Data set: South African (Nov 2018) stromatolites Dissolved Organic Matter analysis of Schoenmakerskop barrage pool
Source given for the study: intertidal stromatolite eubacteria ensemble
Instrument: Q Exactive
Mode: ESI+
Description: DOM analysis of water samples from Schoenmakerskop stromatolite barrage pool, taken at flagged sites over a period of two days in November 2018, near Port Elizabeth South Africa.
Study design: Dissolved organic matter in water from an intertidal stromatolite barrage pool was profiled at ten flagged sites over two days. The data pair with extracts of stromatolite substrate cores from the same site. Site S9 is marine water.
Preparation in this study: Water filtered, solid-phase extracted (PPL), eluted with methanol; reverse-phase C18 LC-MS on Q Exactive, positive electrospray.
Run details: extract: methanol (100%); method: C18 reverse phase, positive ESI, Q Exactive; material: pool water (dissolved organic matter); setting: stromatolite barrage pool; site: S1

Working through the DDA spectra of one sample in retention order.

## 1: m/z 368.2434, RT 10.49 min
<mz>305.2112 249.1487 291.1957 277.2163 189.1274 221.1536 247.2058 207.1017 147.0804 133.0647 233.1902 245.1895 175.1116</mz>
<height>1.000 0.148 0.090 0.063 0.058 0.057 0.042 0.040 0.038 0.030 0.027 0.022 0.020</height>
<annotation>"C19H29O3+ (loss of CH5NO2)" "C15H21O3+" "C18H27O3+ (loss of C2H7NO2)" "C18H29O2+ (loss of C2H5NO3)" "C13H17O+" "C14H21O2+" "C17H27O+" "C12H15O3+" "" "" "" "" ""</annotation>
ID: Ion formula C20H34NO5+; adduct and structure open. Confidence 0.99.

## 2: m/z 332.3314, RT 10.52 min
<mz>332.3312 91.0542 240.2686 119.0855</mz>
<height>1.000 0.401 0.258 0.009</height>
<annotation>"C23H42N+ (precursor)" "C7H7+" "C16H34N+ (loss of C7H8)" ""</annotation>
ID: Benzyl-dimethyl-tetradecylammonium, CCCCCCCCCCCCCC[N+](C)(C)Cc1ccccc1 or a close isomer (C23H42N, [M]+). Likely class: Benzene and substituted derivatives. Confidence 0.99.
Possible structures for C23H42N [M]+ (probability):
Benzyl-dimethyl-tetradecylammonium, CCCCCCCCCCCCCC[N+](C)(C)Cc1ccccc1 99%
not listed 1%

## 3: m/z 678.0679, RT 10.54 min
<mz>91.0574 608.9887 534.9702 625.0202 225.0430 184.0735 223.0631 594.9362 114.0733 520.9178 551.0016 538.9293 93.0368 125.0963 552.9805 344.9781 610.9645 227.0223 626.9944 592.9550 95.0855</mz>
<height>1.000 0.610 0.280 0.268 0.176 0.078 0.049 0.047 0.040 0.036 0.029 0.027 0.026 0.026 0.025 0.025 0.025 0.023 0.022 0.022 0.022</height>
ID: No annotation.

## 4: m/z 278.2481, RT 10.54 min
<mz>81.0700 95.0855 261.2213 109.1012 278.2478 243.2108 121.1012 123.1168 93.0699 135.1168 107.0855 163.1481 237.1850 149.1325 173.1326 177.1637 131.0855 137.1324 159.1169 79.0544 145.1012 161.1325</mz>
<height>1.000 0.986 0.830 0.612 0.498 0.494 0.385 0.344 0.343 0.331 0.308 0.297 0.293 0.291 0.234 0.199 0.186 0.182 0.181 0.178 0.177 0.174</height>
<annotation>"C6H9+" "C7H11+" "C18H29O+ (loss of NH3)" "C8H13+" "C18H32NO+ (precursor)" "C18H27+ (loss of H2O + NH3)" "C9H13+" "C9H15+" "C7H9+" "C10H15+" "C8H11+" "C12H19+" "" "C11H17+" "" "C13H21+" "C10H11+" "C10H17+" "" "C6H7+" "C11H13+" "C12H17+"</annotation>
ID: Ion formula C18H32NO+; adduct and structure open. Confidence 0.96.

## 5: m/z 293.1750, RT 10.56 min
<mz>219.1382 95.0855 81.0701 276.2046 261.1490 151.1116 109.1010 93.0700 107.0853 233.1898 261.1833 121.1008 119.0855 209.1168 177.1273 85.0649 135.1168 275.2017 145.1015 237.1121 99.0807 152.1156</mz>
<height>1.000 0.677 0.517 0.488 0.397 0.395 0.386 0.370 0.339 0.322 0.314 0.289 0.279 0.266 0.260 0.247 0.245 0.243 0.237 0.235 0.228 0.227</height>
<annotation>"C14H19O2+ (loss of C3H6O2)" "C7H11+" "C6H9+" "" "C16H21O3+ (loss of CH4O)" "C10H15O+" "C8H13+" "C7H9+" "C8H11+" "" "" "C9H13+" "C9H11+" "C12H17O3+ (loss of C5H8O)" "C12H17O+" "C5H9O+" "C10H15+" "" "C11H13+" "C13H17O4+ (loss of C4H8)" "C6H11O+" ""</annotation>
ID: Ion formula C17H25O4+; adduct and structure open. Confidence 0.99.

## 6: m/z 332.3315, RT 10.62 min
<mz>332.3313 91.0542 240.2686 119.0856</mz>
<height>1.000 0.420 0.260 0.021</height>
<annotation>"C23H42N+ (precursor)" "C7H7+" "C16H34N+ (loss of C7H8)" "C9H11+"</annotation>
ID: Benzyl-dimethyl-tetradecylammonium, CCCCCCCCCCCCCC[N+](C)(C)Cc1ccccc1 or a close isomer (C23H42N, [M]+). Confidence 0.99.
Possible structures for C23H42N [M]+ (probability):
Benzyl-dimethyl-tetradecylammonium, CCCCCCCCCCCCCC[N+](C)(C)Cc1ccccc1 99%
not listed 1%

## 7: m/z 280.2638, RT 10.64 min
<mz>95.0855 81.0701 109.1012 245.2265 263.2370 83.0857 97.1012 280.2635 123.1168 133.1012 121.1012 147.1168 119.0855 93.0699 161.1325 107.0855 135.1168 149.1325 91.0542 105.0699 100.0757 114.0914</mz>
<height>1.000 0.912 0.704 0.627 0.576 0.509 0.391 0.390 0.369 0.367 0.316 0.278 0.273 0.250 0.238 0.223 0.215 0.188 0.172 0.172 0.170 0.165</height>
<annotation>"C7H11+" "C6H9+" "C8H13+" "C18H29+ (loss of H2O + NH3)" "C18H31O+ (loss of NH3)" "C6H11+" "C7H13+" "C18H34NO+ (precursor)" "C9H15+" "C10H13+" "C9H13+" "C11H15+" "C9H11+" "C7H9+" "" "C8H11+" "C10H15+" "C11H17+" "C7H7+" "C8H9+" "C5H10NO+" "C6H12NO+"</annotation>
ID: Ion formula C18H34NO+; adduct and structure open. Confidence 0.99.

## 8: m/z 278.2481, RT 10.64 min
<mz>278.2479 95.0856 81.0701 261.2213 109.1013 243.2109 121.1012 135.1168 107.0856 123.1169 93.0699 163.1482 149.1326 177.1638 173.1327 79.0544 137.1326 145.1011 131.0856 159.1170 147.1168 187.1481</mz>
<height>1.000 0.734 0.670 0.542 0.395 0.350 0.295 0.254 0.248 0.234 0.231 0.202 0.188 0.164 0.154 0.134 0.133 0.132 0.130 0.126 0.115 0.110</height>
<annotation>"C18H32NO+ (precursor)" "C7H11+" "C6H9+" "C18H29O+ (loss of NH3)" "C8H13+" "C18H27+ (loss of H2O + NH3)" "C9H13+" "C10H15+" "C8H11+" "C9H15+" "C7H9+" "C12H19+" "C11H17+" "C13H21+" "" "C6H7+" "C10H17+" "C11H13+" "C10H11+" "" "C11H15+" ""</annotation>
ID: Ion formula C18H32NO+; adduct and structure open. Confidence 0.96.
